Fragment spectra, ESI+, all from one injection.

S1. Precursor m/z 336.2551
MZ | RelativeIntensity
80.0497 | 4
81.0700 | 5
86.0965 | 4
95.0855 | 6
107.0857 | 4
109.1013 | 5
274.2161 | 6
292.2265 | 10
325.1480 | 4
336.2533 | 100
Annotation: The ion is C20H34NO3+. tR 199 s.
Peak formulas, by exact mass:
336.2533: C20H34NO3+ precursor
292.2265: C18H30NO2+ loss of C2H4O
274.2161: C18H28NO+ loss of C2H6O2
109.1013: C8H13+
107.0857: C8H11+
95.0855: C7H11+
86.0965: C5H12N+
81.0700: C6H9+
80.0497: C5H6N+

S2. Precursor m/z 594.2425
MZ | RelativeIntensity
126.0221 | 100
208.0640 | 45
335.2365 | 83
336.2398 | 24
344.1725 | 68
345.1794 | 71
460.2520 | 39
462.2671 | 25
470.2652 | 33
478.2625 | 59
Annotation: The ion is C26H44NO10S2+. Class: Steroids and steroid derivatives. tR 203 s.
Peak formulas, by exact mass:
335.2365: C24H31O+
208.0640: C7H14NO4S+
126.0221: C2H8NO3S+
Possible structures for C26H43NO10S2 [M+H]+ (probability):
0.30 CC(CCC(=O)NCCS(=O)(=O)O)C1CCC2C3C(O)C=C4CC(OS(=O)(=O)O)CCC4(C)C3CC(O)C12C
0.70 not listed

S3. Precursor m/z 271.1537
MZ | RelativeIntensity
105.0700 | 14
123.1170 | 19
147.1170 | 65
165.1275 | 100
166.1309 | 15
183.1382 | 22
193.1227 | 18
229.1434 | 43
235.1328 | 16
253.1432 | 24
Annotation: C14H23O5+; most likely C14H22O5 as [M+H]+. No structure assigned. tR 195 s.
Peak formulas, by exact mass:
253.1432: C14H21O4+ loss of H2O
235.1328: C14H19O3+ loss of 2 H2O
229.1434: C12H21O4+ loss of C2H2O
193.1227: C12H17O2+ loss of C2H6O3
183.1382: C11H19O2+ loss of C3H4O3
165.1275: C11H17O+ loss of C3H6O4
147.1170: C11H15+ loss of C3H8O5
123.1170: C9H15+ loss of C5H8O5
105.0700: C8H9+ loss of C6H14O5

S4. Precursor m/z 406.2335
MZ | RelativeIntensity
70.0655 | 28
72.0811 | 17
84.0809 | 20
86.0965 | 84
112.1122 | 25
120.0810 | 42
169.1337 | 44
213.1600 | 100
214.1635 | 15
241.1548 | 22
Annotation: C21H32N3O5+; most likely C21H31N3O5 as [M+H]+. No structure assigned. tR 182 s.
Peak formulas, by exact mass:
241.1548: C12H21N2O3+ loss of C9H11NO2
213.1600: C11H21N2O2+ loss of C10H11NO3
169.1337: C9H17N2O+
120.0810: C8H10N+
112.1122: C7H14N+
86.0965: C5H12N+
84.0809: C5H10N+
72.0811: C4H10N+
70.0655: C4H8N+

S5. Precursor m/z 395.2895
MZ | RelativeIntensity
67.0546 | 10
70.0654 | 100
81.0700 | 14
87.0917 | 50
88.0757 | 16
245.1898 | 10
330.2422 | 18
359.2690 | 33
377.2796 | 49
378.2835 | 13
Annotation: C22H39N2O4+; most likely C22H38N2O4 as [M+H]+. No structure assigned. tR 231 s.
Peak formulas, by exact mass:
377.2796: C22H37N2O3+ loss of H2O
359.2690: C22H35N2O2+ loss of 2 H2O
330.2422: C21H32NO2+ loss of CH7NO2
245.1898: C17H25O+ loss of C5H14N2O3
88.0757: C4H10NO+
87.0917: C4H11N2+
81.0700: C6H9+
70.0654: C4H8N+
67.0546: C5H7+

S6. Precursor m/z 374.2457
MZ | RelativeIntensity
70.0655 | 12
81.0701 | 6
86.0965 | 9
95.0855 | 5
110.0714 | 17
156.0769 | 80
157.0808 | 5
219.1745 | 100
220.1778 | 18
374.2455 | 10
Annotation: C21H32N3O3+; most likely C21H31N3O3 as [M+H]+. No structure assigned. Class: Carboxylic acids and derivatives. tR 193 s.
Peak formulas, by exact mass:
374.2455: C21H32N3O3+ precursor
219.1745: C15H23O+ loss of C6H9N3O2
156.0769: C6H10N3O2+
110.0714: C5H8N3+
95.0855: C7H11+
86.0965: C5H12N+
81.0701: C6H9+
70.0655: C4H8N+
Possible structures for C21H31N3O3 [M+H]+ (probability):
0.20 CC(C)(C)c1cc(CNC(Cc2cnc[nH]2)C(=O)O)cc(C(C)(C)C)c1O (in silico)
0.80 not listed

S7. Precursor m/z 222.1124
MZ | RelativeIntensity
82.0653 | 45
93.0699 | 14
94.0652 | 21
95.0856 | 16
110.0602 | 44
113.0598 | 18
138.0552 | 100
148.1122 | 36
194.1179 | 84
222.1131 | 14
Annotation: The ion is C12H16NO3+. tR 189 s.
Peak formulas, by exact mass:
222.1131: C12H16NO3+ precursor
194.1179: C11H16NO2+ loss of CO
148.1122: C10H14N+ loss of C2H2O3
138.0552: C7H8NO2+ loss of C5H8O
113.0598: C6H9O2+ loss of C6H7NO
110.0602: C6H8NO+ loss of C6H8O2
95.0856: C7H11+ loss of C5H5NO3
94.0652: C6H8N+ loss of C6H8O3
93.0699: C7H9+ loss of C5H7NO3
82.0653: C5H8N+ loss of C7H8O3

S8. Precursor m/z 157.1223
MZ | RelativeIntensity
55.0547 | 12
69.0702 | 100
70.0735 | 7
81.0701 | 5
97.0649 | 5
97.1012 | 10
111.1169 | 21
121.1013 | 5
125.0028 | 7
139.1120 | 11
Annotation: The ion is C9H17O2+. Class: Lactones. tR 190 s.
Peak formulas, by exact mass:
139.1120: C9H15O+ loss of H2O
111.1169: C8H15+ loss of CH2O2
97.1012: C7H13+ loss of C2H4O2
97.0649: C6H9O+ loss of C3H8O
81.0701: C6H9+ loss of C3H8O2
69.0702: C5H9+ loss of C4H8O2
55.0547: C4H7+ loss of C5H10O2

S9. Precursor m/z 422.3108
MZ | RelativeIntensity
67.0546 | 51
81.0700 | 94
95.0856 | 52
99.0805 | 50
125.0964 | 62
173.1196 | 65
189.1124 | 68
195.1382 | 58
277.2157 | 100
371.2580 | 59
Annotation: The ion is C21H44NO7+. Class: Fatty Acyls. tR 225 s.
Peak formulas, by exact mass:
277.2157: C18H29O2+ loss of C3H15NO5
195.1382: C12H19O2+
189.1124: C9H17O4+
125.0964: C8H13O+
99.0805: C6H11O+
95.0856: C7H11+
81.0700: C6H9+
67.0546: C5H7+

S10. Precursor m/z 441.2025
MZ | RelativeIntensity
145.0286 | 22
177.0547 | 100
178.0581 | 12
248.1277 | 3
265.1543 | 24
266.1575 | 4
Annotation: [M+H]+, C24H28N2O6, c1c(C=CC(=O)NCCCCNC(=O)C=Cc2ccc(O)c(OC)c2)ccc(O)c1OC, Diferuloyl putrescine [level 2]. Class: Benzenoids / Phenols. tR 198 s.
Peak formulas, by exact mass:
265.1543: C14H21N2O3+ loss of C10H8O3
248.1277: C14H18NO3+ loss of C10H11NO3
177.0547: C10H9O3+ feruloyl acylium
145.0286: C9H5O2+

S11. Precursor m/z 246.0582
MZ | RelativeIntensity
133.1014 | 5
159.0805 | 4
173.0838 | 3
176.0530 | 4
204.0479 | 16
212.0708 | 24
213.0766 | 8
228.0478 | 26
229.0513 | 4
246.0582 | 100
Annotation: C13H12NO2S+; most likely C13H11NO2S as [M+H]+. No structure assigned. tR 208 s.
Peak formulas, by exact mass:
246.0582: C13H12NO2S+ precursor
228.0478: C13H10NOS+ loss of H2O
212.0708: C13H10NO2+ loss of H2S
204.0479: C11H10NOS+ loss of C2H2O
176.0530: C10H10NS+ loss of C3H2O2
159.0805: C11H11O+ loss of C2HNOS

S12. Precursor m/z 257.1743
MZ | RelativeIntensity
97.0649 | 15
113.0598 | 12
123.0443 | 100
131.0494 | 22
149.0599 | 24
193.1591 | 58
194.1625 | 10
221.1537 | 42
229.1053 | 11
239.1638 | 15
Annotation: C14H25O4+; most likely C14H24O4 as [M+H]+. No structure assigned. tR 196 s.
Peak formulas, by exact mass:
239.1638: C14H23O3+ loss of H2O
221.1537: C14H21O2+ loss of 2 H2O
193.1591: C13H21O+ loss of CH2O2 + H2O
131.0494: C9H7O+ loss of C5H18O3
123.0443: C7H7O2+ loss of C7H18O2
113.0598: C6H9O2+ loss of C8H16O2
97.0649: C6H9O+ loss of C8H16O3

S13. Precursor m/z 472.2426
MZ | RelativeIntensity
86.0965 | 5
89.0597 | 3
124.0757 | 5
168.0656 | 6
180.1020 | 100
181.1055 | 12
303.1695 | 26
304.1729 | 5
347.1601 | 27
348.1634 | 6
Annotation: Unknown. tR 197 s.

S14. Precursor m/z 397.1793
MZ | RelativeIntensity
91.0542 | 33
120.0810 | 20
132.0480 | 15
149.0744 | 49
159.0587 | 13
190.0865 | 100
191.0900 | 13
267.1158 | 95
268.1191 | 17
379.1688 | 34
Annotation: C19H29N2O5S+; most likely C19H28N2O5S as [M+H]+. No structure assigned. tR 203 s.
Peak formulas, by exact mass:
379.1688: C19H27N2O4S+ loss of H2O
267.1158: C13H19N2O2S+ loss of C6H10O3
190.0865: C11H12NO2+
159.0587: C6H11N2OS+
149.0744: C5H13N2OS+
132.0480: C5H10NOS+
120.0810: C8H10N+
91.0542: C7H7+
Possible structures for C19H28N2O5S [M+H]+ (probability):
0.24 CC(C)(CO)C(O)C(=O)NCCC(=O)NCCSC(=O)Cc1ccccc1 (in silico)
0.76 not listed

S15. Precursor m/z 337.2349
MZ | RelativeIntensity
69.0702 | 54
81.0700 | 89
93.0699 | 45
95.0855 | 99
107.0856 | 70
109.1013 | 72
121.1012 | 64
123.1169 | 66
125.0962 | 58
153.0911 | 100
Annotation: The ion is C20H33O4+. tR 227 s.
Peak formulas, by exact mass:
153.0911: C9H13O2+ loss of C11H20O2
125.0962: C8H13O+
123.1169: C9H15+
109.1013: C8H13+
107.0856: C8H11+
95.0855: C7H11+
93.0699: C7H9+
81.0700: C6H9+
69.0702: C5H9+

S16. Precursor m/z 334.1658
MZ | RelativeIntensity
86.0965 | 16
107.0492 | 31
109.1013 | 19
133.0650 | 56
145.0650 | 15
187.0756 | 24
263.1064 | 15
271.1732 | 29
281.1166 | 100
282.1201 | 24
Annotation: C18H24NO5+; most likely C18H20O5 as [M+NH4]+. No structure assigned. tR 170 s.
Peak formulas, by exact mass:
281.1166: C18H17O3+ loss of 2 H2O + NH3
263.1064: C18H15O2+ loss of H9NO3
187.0756: C12H11O2+ loss of C6H13NO3
145.0650: C10H9O+ loss of C8H15NO4
133.0650: C9H9O+
109.1013: C8H13+
107.0492: C7H7O+

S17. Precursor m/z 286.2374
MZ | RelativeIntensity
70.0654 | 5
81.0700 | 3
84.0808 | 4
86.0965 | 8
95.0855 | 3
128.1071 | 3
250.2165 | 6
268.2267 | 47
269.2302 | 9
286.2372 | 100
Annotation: C16H32NO3+; most likely C16H31NO3 as [M+H]+. No structure assigned. tR 174 s.
Peak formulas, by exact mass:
286.2372: C16H32NO3+ precursor
268.2267: C16H30NO2+ loss of H2O
250.2165: C16H28NO+ loss of 2 H2O
128.1071: C7H14NO+ loss of C9H18O2
95.0855: C7H11+ loss of C9H21NO3
86.0965: C5H12N+
84.0808: C5H10N+
81.0700: C6H9+
70.0654: C4H8N+
Possible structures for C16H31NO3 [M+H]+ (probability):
0.13 CC1NC(CCCCCCCCCC(=O)O)CCC1O (in silico)
0.87 not listed

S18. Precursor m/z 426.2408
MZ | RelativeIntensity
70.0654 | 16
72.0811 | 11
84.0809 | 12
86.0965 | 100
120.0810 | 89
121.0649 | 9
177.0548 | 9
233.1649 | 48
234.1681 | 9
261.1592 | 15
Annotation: C24H32N3O4+; most likely C24H31N3O4 as [M+H]+. No structure assigned. Class: Polypeptides. tR 182 s.
Peak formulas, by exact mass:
261.1592: C15H21N2O2+ loss of C9H11NO2
233.1649: C14H21N2O+ loss of C10H11NO3
177.0548: C10H9O3+
121.0649: C8H9O+
120.0810: C8H10N+
86.0965: C5H12N+
84.0809: C5H10N+
72.0811: C4H10N+
70.0654: C4H8N+
Possible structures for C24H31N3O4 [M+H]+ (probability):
0.44 Ile-Phe-Phe, CCC(C)C(N)C(=O)NC(Cc1ccccc1)C(=O)NC(Cc1ccccc1)C(=O)O
0.09 Leu-Phe-Phe, CC(C)CC(N)C(=O)NC(Cc1ccccc1)C(=O)NC(Cc1ccccc1)C(=O)O
0.47 not listed

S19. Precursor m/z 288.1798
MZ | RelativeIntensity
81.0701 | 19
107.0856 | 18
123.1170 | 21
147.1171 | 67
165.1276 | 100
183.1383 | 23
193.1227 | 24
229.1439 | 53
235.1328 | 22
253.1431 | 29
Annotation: C14H26NO5+; most likely C14H22O5 as [M+NH4]+. No structure assigned. tR 196 s.
Peak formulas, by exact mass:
253.1431: C14H21O4+ loss of H2O + NH3
235.1328: C14H19O3+ loss of 2 H2O + NH3
229.1439: C12H21O4+ loss of C2H5NO
193.1227: C12H17O2+ loss of C2H9NO3
183.1383: C11H19O2+ loss of C3H7NO3
165.1276: C11H17O+ loss of C3H9NO4
147.1171: C11H15+ loss of C3H11NO5
123.1170: C9H15+ loss of C5H11NO5
107.0856: C8H11+ loss of C6H15NO5
81.0701: C6H9+

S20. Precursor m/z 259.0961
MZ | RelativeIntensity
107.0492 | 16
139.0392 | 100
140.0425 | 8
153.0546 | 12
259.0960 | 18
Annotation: C15H15O4+; most likely C15H14O4 as [M+H]+. No structure assigned. tR 188 s.
Peak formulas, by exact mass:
259.0960: C15H15O4+ precursor
153.0546: C8H9O3+ loss of C7H6O
139.0392: C7H7O3+ loss of C8H8O
107.0492: C7H7O+ loss of C8H8O3
Possible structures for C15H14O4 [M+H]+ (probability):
0.13 Apigeniflavan, Oc1ccc(C2CCc3c(O)cc(O)cc3O2)cc1
0.11 5'-Hydroxyequol, Oc1ccc(C2COc3cc(O)cc(O)c3C2)cc1
0.76 not listed

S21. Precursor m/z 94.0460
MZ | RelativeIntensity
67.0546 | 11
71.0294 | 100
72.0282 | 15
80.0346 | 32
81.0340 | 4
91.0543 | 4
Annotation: Unknown. tR 185 s.

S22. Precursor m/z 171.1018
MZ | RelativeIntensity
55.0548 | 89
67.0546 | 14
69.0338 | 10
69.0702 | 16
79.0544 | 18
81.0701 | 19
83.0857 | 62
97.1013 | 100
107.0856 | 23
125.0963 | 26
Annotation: The ion is C9H15O3+. Class: Lactones. tR 169 s.
Peak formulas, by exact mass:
125.0963: C8H13O+ loss of CH2O2
107.0856: C8H11+ loss of CH2O2 + H2O
97.1013: C7H13+ loss of C2H2O3
83.0857: C6H11+ loss of C3H4O3
81.0701: C6H9+ loss of C3H6O3
79.0544: C6H7+ loss of C3H8O3
69.0702: C5H9+ loss of C4H6O3
69.0338: C4H5O+ loss of C5H10O2
67.0546: C5H7+ loss of C4H8O3
55.0548: C4H7+ loss of C5H8O3

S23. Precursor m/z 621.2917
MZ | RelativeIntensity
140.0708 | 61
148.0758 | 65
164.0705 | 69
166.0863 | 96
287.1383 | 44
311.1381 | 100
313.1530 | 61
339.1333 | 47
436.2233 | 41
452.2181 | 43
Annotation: C33H41N4O8+; most likely C33H40N4O8 as [M+H]+. No structure assigned. Class: Tetrapyrroles and derivatives. tR 193 s.
Peak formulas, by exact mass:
287.1383: C16H19N2O3+
166.0863: C9H12NO2+
164.0705: C9H10NO2+
148.0758: C9H10NO+
140.0708: C7H10NO2+

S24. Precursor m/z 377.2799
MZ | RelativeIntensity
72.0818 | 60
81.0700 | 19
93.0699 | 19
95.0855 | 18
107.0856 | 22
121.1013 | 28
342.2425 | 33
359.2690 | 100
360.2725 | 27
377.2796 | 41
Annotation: C22H37N2O3+; most likely C22H36N2O3 as [M+H]+. No structure assigned. tR 223 s.
Peak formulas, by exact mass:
377.2796: C22H37N2O3+ precursor
359.2690: C22H35N2O2+ loss of H2O
342.2425: C22H32NO2+ loss of H2O + NH3
107.0856: C8H11+
95.0855: C7H11+
93.0699: C7H9+
81.0700: C6H9+
72.0818: C4H10N+

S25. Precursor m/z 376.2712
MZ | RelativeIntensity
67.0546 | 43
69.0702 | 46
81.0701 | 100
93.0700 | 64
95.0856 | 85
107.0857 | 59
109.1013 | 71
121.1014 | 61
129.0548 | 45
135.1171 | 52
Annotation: The ion is C19H38NO6+. tR 212 s.
Peak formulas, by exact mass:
135.1171: C10H15+
129.0548: C6H9O3+
109.1013: C8H13+
107.0857: C8H11+
95.0856: C7H11+
93.0700: C7H9+
81.0701: C6H9+
69.0702: C5H9+
67.0546: C5H7+

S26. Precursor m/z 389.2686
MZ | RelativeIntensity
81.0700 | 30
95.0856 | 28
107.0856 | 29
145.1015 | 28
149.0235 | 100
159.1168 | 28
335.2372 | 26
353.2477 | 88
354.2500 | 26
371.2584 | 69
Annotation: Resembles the [M+H]+ spectrum of Digitoxigenin (CC12CCC(O)CC1CCC1C2CCC2(C)C(C3=CC(=O)OC3)CCC12O, m/z 375.2530); the precursor differs by +CH2. So [M+H]+ of C24H36O4. The formula is firmer than the structure. tR 217 s.
Peak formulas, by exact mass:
371.2584: C24H35O3+ loss of H2O
353.2477: C24H33O2+ loss of 2 H2O
335.2372: C24H31O+ loss of 3 H2O
159.1168: C12H15+
145.1015: C11H13+
107.0856: C8H11+
95.0856: C7H11+
81.0700: C6H9+

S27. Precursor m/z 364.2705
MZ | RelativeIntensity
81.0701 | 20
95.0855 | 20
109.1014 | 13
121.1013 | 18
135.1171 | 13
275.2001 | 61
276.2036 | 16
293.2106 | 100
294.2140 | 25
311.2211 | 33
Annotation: C18H38NO6+; most likely C18H34O6 as [M+NH4]+. No structure assigned. Class: Fatty Acyls. tR 225 s.
Peak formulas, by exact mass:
311.2211: C18H31O4+ loss of 2 H2O + NH3
293.2106: C18H29O3+ loss of H9NO3
275.2001: C18H27O2+ loss of H11NO4
135.1171: C10H15+
109.1014: C8H13+
95.0855: C7H11+
81.0701: C6H9+
Possible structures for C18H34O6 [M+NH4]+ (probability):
0.46 Phloionic acid, O=C(O)CCCCCCCC(O)C(O)CCCCCCCC(=O)O
0.54 not listed

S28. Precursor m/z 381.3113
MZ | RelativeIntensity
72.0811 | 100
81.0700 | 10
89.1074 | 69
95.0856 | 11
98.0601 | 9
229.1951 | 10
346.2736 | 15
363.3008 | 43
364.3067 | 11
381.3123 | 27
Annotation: C22H41N2O3+; most likely C22H40N2O3 as [M+H]+. No structure assigned. tR 214 s.
Peak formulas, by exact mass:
381.3123: C22H41N2O3+ precursor
363.3008: C22H39N2O2+ loss of H2O
346.2736: C22H36NO2+ loss of H2O + NH3
98.0601: C5H8NO+
95.0856: C7H11+
89.1074: C4H13N2+
81.0700: C6H9+
72.0811: C4H10N+
Possible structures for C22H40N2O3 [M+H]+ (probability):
0.11 CCCCCC(O)C=CC1CCC(=O)C1CCCCC(=O)NCCCCN (in silico)
0.89 not listed

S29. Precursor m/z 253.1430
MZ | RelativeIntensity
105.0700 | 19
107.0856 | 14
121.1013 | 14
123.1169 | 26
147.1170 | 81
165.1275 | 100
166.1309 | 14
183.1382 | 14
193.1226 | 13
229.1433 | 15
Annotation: The ion is C14H21O4+. tR 195 s.
Peak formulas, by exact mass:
193.1226: C12H17O2+ loss of C2H4O2
183.1382: C11H19O2+ loss of C3H2O2
165.1275: C11H17O+ loss of C3H4O3
147.1170: C11H15+ loss of C3H6O4
123.1169: C9H15+ loss of C5H6O4
107.0856: C8H11+ loss of C6H10O4
105.0700: C8H9+ loss of C6H12O4

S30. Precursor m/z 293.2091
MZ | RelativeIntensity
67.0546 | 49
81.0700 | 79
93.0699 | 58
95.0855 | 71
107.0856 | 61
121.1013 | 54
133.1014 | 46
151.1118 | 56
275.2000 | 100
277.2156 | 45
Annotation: No annotation. tR 220 s.

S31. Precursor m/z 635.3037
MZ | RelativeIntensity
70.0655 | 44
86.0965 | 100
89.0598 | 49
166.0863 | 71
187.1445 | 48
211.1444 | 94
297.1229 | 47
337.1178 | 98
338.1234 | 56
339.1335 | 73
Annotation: C34H43N4O8+; most likely C34H42N4O8 as [M+H]+. No structure assigned. Class: Tetrapyrroles and derivatives. tR 210 s.
Peak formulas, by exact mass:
338.1234: C16H20NO7+
297.1229: C17H17N2O3+
211.1444: C11H19N2O2+
187.1445: C9H19N2O2+
166.0863: C9H12NO2+
86.0965: C5H12N+
70.0655: C4H8N+

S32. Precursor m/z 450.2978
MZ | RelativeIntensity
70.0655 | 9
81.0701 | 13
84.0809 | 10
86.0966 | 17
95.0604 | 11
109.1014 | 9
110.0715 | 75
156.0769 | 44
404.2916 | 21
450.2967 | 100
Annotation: Best ion formula, uncertain: C24H40N3O5+. tR 204 s.
Peak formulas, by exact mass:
450.2967: C24H40N3O5+ precursor
404.2916: C23H38N3O3+ loss of CH2O2
156.0769: C6H10N3O2+
110.0715: C5H8N3+
109.1014: C8H13+
95.0604: C5H7N2+
86.0966: C5H12N+
84.0809: C5H10N+
81.0701: C6H9+
70.0655: C4H8N+

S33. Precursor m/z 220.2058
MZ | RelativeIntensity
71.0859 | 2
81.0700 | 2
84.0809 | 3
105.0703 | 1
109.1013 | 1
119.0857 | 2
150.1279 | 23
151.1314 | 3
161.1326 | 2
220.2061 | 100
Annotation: The ion is C15H26N+. tR 213 s.
Peak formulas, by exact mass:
220.2061: C15H26N+ precursor
161.1326: C12H17+ loss of C3H9N
150.1279: C10H16N+ loss of C5H10
119.0857: C9H11+ loss of C6H15N
109.1013: C8H13+ loss of C7H13N
105.0703: C8H9+ loss of C7H17N
84.0809: C5H10N+ loss of C10H16
81.0700: C6H9+ loss of C9H17N
71.0859: C5H11+ loss of C10H15N

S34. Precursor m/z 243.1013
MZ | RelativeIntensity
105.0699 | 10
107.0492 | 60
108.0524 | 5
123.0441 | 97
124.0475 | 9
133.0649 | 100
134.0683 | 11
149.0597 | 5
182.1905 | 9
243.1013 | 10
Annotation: [M+H]+ of Equol (C15H14O3); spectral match. Oc1ccc(C2COc3cc(O)ccc3C2)cc1. (Phenylpropanoids and polyketides > Isoflavonoids). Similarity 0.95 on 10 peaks. tR 223 s.
Peak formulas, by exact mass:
243.1013: C15H15O3+ precursor
149.0597: C9H9O2+ loss of C6H6O
133.0649: C9H9O+ loss of C6H6O2
123.0441: C7H7O2+ loss of C8H8O
107.0492: C7H7O+ hydroxybenzyl
105.0699: C8H9+ loss of C7H6O3

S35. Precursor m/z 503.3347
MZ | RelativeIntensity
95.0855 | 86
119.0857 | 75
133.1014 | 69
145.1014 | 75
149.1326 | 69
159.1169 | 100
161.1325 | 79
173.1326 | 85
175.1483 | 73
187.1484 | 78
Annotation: [M+H]+ of C30H46O6. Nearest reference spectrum ilexgeninA, CC1CCC2(C(=O)O)CCC3(C)C(=CCC4C5(C)CCC(O)C(C)(C(=O)O)C5CCC43C)C2C1(C)O; the fit is partial, so an isomer is as likely. Compound class: Lipids and lipid-like molecules / Prenol lipids. tR 226 s.
Peak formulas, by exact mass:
187.1484: C14H19+
175.1483: C13H19+
173.1326: C13H17+
161.1325: C12H17+
159.1169: C12H15+
149.1326: C11H17+
145.1014: C11H13+
133.1014: C10H13+
119.0857: C9H11+
95.0855: C7H11+

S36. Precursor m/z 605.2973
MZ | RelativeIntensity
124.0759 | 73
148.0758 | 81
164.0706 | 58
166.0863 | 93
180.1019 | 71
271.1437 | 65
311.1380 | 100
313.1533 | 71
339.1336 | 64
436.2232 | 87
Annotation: C33H41N4O7+; most likely C33H40N4O7 as [M+H]+. No structure assigned. Class: Tetrapyrroles and derivatives. tR 227 s.
Peak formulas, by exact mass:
436.2232: C25H30N3O4+ loss of C8H11NO3
339.1336: C19H19N2O4+
271.1437: C16H19N2O2+
180.1019: C10H14NO2+
166.0863: C9H12NO2+
164.0706: C9H10NO2+
148.0758: C9H10NO+
124.0759: C7H10NO+

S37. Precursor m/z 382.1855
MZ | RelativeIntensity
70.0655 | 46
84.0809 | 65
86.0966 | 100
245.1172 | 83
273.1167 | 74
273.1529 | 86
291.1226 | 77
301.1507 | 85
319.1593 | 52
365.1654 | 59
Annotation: The ion is C19H28NO7+. tR 203 s.
Peak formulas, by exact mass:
291.1226: C16H19O5+ loss of C3H9NO2
245.1172: C15H17O3+ loss of C4H11NO4

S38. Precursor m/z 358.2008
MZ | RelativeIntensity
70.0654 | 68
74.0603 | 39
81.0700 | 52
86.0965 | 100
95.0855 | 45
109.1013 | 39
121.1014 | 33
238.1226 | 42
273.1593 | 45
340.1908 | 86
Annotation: Best ion formula, uncertain: C21H28NO4+. tR 200 s.
Peak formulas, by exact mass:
340.1908: C21H26NO3+ loss of H2O
238.1226: C16H16NO+ loss of C5H12O3
109.1013: C8H13+
95.0855: C7H11+
86.0965: C5H12N+
81.0700: C6H9+
74.0603: C3H8NO+
70.0654: C4H8N+

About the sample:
Source: Mus musculus
Acquired on: Q-Exactive
Preparation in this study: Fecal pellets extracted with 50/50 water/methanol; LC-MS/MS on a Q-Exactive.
Extract: 50/50 water/methanol
Material: feces
Medium: high-fat diet
Genotype: LDLR knockout
Dataset: Mouse Fecal Metabolites
